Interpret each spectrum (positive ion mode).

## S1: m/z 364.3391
151.0947 <100> "C6H15O4+" | 347.3118 <35> "C20H43O4+" | 133.0845 <23> | 149.0216 <8> | 332.2636 <6> | 130.0847 <5> | 150.0249 <4>
Annotation?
Likely formula C20H42O4 ([M+NH4]+, ion C20H46NO4+). Likely class: Organooxygen compounds. Estimated probability 0.95. Elutes at 670 s.
Possible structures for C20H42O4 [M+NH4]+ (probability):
2-[2-(2-tetradecoxyethoxy)ethoxy]ethanol, CCCCCCCCCCCCCCOCCOCCOCCO, p=0.45
CCC(C)CCCCCCCCCCOCCOCCOCCO (in silico), p=0.03
other, p=0.52

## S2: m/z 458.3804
377.3009 <100> "C24H41O3+" | 409.3269 <91> "C25H45O4+" | 359.2904 <75> "C24H39O2+" | 363.3221 <40> "C24H43O2+" | 391.3165 <36> "C25H43O3+" | 201.1461 <26> "C11H21O3+" | 349.3065 <24> "C23H41O2+" | 123.1155 <22> "C9H15+" | 395.3106 <21> "C24H43O4+" | 373.3063 <19> "C25H41O2+" | 187.1313 <19> "C10H19O3+" | 331.2953 <18> "C23H39O+" | 173.1153 <16> "C9H17O3+" | 148.0380 <16> | 441.3534 <13> "C26H49O5+" | 148.0310 <13> | 133.0995 <12> "C10H13+" | 315.1775 <11> | 341.2809 <11> "C24H37O+" | 148.0248 <11> | 135.1155 <11> "C10H15+" | 137.1310 <11> "C10H17+" | 161.1307 <10> "C12H17+" | 147.1154 <10> "C11H15+" | 175.1464 <10> "C13H19+" | 148.0444 <9> | 313.2866 <9> "C23H37+" | 121.0999 <8> "C9H13+"
Which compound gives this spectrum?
Likely formula C26H48O5 ([M+NH4]+, ion C26H52NO5+). Estimated probability 0.88. Elutes at 673 s.

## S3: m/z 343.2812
329.2652 <100> "C19H37O4+" | 233.2238 <41> "C17H29+" | 251.2342 <38> "C17H31O+" | 135.1152 <24> "C10H15+" | 279.2290 <21> "C18H31O2+" | 121.0999 <21> "C9H13+" | 283.2606 <16> "C18H35O2+" | 163.1461 <13> "C12H19+" | 123.1155 <13> "C9H15+" | 149.1305 <13> "C11H17+" | 161.1308 <11> "C12H17+" | 261.2184 <9> "C18H29O+" | 191.1769 <8> | 137.1312 <7> "C10H17+" | 147.1156 <7> "C11H15+" | 257.2216 <6> | 317.6747 <6> | 125.0950 <6> "C8H13O+" | 151.1464 <6> "C11H19+" | 297.2385 <5> "C18H33O3+" | 302.0759 <5>
Best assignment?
Likely formula C20H38O4 ([M+H]+, ion C20H39O4+). Estimated probability 0.98. Elutes at 676 s.
Possible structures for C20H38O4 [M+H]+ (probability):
Dimethyl octadecanedioate, COC(=O)CCCCCCCCCCCCCCCCC(=O)OC, p=0.06
other, p=0.94

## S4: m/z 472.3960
423.3427 <100> "C26H47O4+" | 391.3167 <99> "C25H43O3+" | 373.3060 <75> "C25H41O2+" | 405.3322 <62> "C26H45O3+" | 187.1308 <31> "C10H19O3+" | 123.1156 <28> "C9H15+" | 377.3380 <23> "C25H45O2+" | 409.3270 <22> "C25H45O4+" | 345.3117 <21> "C24H41O+" | 387.3218 <20> "C26H43O2+" | 201.1461 <18> "C11H21O3+" | 215.1615 <18> "C12H23O3+" | 161.1306 <18> "C12H17+" | 355.2956 <17> "C25H39O+" | 363.3210 <14> "C24H43O2+" | 455.3694 <14> "C27H51O5+" | 147.1150 <13> "C11H15+" | 137.1310 <13> "C10H17+" | 431.3090 <11> | 169.1202 <11> "C10H17O2+" | 121.0996 <10> "C9H13+" | 293.2065 <9> | 133.0996 <8> "C10H13+" | 165.1618 <8> "C12H21+" | 135.1152 <8> "C10H15+" | 151.1463 <8> "C11H19+" | 217.1412 <8> "C11H21O4+" | 183.1355 <8> "C11H19O2+"
Identity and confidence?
Likely formula C27H50O5 ([M+NH4]+, ion C27H54NO5+). Estimated probability 0.96. Elutes at 686 s.

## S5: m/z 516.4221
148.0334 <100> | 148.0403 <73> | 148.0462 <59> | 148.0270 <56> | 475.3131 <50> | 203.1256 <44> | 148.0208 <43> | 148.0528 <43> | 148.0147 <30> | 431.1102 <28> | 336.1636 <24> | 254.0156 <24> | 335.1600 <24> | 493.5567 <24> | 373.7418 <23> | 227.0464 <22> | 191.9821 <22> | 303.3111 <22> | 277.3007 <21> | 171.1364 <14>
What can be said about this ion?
Unknown. Elutes at 694 s.

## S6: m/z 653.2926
653.2913 <100> "C37H41N4O7+ precursor" | 579.2550 <76> "C34H35N4O5+" | 535.2654 <23> "C33H35N4O3+" | 621.2652 <15> "C36H37N4O6+" | 594.2780 <15> | 503.2393 <14> "C32H31N4O2+" | 465.2241 <11> "C29H29N4O2+" | 480.2474 <8> "C32H34NO3+" | 561.2448 <4> | 593.2705 <4> "C35H37N4O5+"
Annotation?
Likely formula C37H40N4O7 ([M+H]+, ion C37H41N4O7+). Likely class: Tetrapyrroles and derivatives. Estimated probability 0.96. Elutes at 697 s.
Possible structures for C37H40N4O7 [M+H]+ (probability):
C=Cc1c(C)c2cc3nc(c4c5nc(cc6[nH]c(cc1[nH]2)c(C)c6CC)C(C)=C5C(=O)OC4(OC)C(=O)OC)C(CCC(=O)OC)C3C, p=0.30
C=Cc1c2[nH]c(c1C)C=C1N=C(C(=C(O)C(=O)OC)C3=NC(=CC4=NC(=C2)C(C)=C4CC)C(C)=C3C(=O)OC)C(CCC(=O)OC)C1C, p=0.24
CCC1=C(C=O)c2cc3[nH]c(cc4nc(c5c6[nH]c(cc1n2)c(C)c6C(=O)C5(OC)C(=O)OC)C(CCC(=O)OC)C4C)c(C)c3CC (in silico), p=0.03
other, p=0.43

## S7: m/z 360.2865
360.2857 <100> "C23H38NO2+ precursor" | 300.2652 <40> "C21H34N+" | 328.2598 <36> "C22H34NO+" | 310.2495 <6> "C22H32N+"
Best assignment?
Ion formula C23H38NO2+; adduct and structure open. Estimated probability 0.99. Elutes at 697 s.

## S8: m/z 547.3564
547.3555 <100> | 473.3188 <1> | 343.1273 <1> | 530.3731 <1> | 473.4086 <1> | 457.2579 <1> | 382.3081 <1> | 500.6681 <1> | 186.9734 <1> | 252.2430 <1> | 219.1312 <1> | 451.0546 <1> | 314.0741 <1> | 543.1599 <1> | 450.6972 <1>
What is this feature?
No annotation. Elutes at 713 s.

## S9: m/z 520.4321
177.0526 <100> "C10H9O3+" | 233.1149 <15> "C14H17O3+" | 213.0729 <10> | 195.0629 <9> "C10H11O4+" | 520.4352 <6> "C32H58NO4+ precursor" | 149.0579 <5> "C9H9O2+" | 205.1198 <5> "C13H17O2+"
Which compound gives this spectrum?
Likely formula C32H54O4 ([M+NH4]+, ion C32H58NO4+). Estimated probability 0.93. Elutes at 721 s.

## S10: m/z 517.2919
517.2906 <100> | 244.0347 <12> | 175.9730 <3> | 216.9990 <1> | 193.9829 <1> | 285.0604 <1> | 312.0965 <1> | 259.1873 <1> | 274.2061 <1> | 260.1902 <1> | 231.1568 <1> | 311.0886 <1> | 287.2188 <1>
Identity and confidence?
No confident match or formula. Elutes at 724 s.

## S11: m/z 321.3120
321.3114 <100> "C22H41O+ precursor" | 303.3011 <24> "C22H39+" | 135.1152 <11> "C10H15+" | 121.0998 <7> "C9H13+" | 149.1307 <6> "C11H17+" | 123.1155 <6> "C9H15+" | 137.1308 <4> "C10H17+" | 163.1462 <3> "C12H19+" | 151.1463 <2> "C11H19+" | 125.0947 <2> "C8H13O+" | 165.1617 <1> "C12H21+" | 247.2393 <1> "C18H31+" | 205.1927 <1> "C15H25+" | 207.2079 <1> "C15H27+" | 177.1614 <1> "C13H21+" | 221.2242 <1> "C16H29+"
Annotation?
Ion formula C22H41O+; adduct and structure open. Estimated probability 1.00. Elutes at 727 s.

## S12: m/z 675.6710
338.3380 <100> "C22H44NO+" | 321.3116 <20> "C22H41O+" | 303.3013 <11> "C22H39+"
Best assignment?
Ion formula C44H87N2O2+; adduct and structure open. Estimated probability 0.98. Elutes at 728 s.

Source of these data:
Listed for the study as a whole: Synechococcus, environmental samples
Acquired on: Orbitrap Fusion
Preparation in this study: Solid-phase extraction (PPL) of marine DOM; LC-MS/MS in positive mode on an Orbitrap Fusion.
Material: algal extract diluted in marine DOM
Method: positive mode MS2, Orbitrap Fusion
Study: DOM Interlab-LCMS 2021 - lab20
Tags: DOM, Inter-Lab study
